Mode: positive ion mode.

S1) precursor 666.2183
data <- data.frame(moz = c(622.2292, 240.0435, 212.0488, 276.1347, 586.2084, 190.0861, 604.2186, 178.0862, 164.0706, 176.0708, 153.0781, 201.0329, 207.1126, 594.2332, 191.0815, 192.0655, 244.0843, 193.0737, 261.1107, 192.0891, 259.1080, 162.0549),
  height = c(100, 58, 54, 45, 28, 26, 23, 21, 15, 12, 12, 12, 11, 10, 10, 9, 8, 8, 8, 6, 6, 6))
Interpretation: Not annotated. RT 1.5 min.

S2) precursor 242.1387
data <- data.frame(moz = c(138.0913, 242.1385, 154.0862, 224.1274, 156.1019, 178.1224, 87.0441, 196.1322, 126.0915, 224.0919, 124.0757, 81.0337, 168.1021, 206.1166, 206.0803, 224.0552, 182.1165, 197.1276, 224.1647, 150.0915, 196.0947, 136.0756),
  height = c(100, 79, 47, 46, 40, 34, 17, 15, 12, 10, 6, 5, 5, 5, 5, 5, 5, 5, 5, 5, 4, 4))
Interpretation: C12H20NO4+; most likely C12H19NO4 as [M+H]+. No structure assigned. RT 1.9 min.
Peak formulas, by exact mass: 242.1385: C12H20NO4+ precursor; 224.1274: C12H18NO3+; 206.1166: C12H16NO2+; 196.1322: C11H18NO2+; 182.1165: C10H16NO2+; 178.1224: C11H16NO+; 168.1021: C9H14NO2+; 156.1019: C8H14NO2+; 154.0862: C8H12NO2+; 150.0915: C9H12NO+; 138.0913: C8H12NO+; 136.0756: C8H10NO+; 126.0915: C7H12NO+; 124.0757: C7H10NO+; 87.0441: C4H7O2+; 81.0337: C5H5O+

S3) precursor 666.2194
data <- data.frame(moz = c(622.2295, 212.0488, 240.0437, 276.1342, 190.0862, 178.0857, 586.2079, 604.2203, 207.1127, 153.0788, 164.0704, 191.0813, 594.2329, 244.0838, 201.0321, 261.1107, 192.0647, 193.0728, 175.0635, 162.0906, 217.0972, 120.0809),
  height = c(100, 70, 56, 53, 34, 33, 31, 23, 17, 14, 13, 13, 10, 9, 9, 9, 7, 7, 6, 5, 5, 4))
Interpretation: No annotation. RT 1.7 min.

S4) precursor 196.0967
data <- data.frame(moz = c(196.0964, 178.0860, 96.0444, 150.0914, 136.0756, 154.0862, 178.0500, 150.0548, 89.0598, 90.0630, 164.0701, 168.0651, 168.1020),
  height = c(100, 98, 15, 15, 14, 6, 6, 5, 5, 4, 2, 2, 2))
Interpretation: C10H14NO3+; most likely C10H13NO3 as [M+H]+. No structure assigned. RT 1.9 min.
Peak formulas, by exact mass: 196.0964: C10H14NO3+ precursor; 178.0860: C10H12NO2+; 154.0862: C8H12NO2+; 150.0914: C9H12NO+; 150.0548: C8H8NO2+; 136.0756: C8H10NO+; 96.0444: C5H6NO+; 89.0598: C4H9O2+

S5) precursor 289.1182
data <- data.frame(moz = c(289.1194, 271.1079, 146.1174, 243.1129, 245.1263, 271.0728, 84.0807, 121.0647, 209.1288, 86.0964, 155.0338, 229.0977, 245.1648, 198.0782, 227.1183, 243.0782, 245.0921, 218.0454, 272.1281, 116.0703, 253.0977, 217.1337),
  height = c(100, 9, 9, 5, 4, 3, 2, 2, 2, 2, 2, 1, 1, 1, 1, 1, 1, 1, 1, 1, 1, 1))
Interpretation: Tentative composition C15H17N2O4+. RT 2.1 min.
Peak formulas, by exact mass: 289.1194: C15H17N2O4+ precursor; 271.1079: C15H15N2O3+; 253.0977: C15H13N2O2+; 245.0921: C13H13N2O3+; 243.1129: C14H15N2O2+; 229.0977: C13H13N2O2+; 227.1183: C14H15N2O+; 218.0454: C11H8NO4+; 217.1337: C13H17N2O+; 198.0782: C12H10N2O+•; 155.0338: C7H7O4+; 121.0647: C8H9O+; 116.0703: C5H10NO2+; 86.0964: C5H12N+; 84.0807: C5H10N+

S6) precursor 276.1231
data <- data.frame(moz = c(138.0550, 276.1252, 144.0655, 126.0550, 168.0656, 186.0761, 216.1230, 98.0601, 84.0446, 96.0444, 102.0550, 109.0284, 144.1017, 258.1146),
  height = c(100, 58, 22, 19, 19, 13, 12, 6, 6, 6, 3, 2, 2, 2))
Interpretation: Not annotated. RT 1.5 min.

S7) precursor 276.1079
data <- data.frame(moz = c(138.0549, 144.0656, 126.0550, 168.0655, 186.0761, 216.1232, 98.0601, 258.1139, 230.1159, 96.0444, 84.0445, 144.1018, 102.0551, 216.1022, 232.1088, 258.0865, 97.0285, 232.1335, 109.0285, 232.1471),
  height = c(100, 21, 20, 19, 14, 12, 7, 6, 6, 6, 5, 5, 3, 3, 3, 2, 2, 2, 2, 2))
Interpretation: The ion is C11H18NO7+. RT 1.6 min.
Peak formulas, by exact mass: 186.0761: C8H12NO4+; 168.0655: C8H10NO3+; 144.1018: C7H14NO2+; 144.0656: C6H10NO3+; 138.0549: C7H8NO2+; 126.0550: C6H8NO2+; 98.0601: C5H8NO+; 96.0444: C5H6NO+; 84.0445: C4H6NO+

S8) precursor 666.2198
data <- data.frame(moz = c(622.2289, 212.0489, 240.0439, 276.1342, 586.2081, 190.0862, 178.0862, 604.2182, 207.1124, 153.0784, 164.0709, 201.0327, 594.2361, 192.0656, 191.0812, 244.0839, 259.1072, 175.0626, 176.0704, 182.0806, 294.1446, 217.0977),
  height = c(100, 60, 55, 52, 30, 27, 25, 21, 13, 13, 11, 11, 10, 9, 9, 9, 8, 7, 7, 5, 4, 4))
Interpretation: Unassigned. RT 1.6 min.

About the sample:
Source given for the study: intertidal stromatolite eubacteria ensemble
MS platform: Q Exactive
Preparation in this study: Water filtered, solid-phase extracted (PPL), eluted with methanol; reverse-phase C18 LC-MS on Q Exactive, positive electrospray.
Run details: material: pool water (dissolved organic matter); method: C18 reverse phase, positive ESI, Q Exactive; site: S8; setting: stromatolite barrage pool
Title: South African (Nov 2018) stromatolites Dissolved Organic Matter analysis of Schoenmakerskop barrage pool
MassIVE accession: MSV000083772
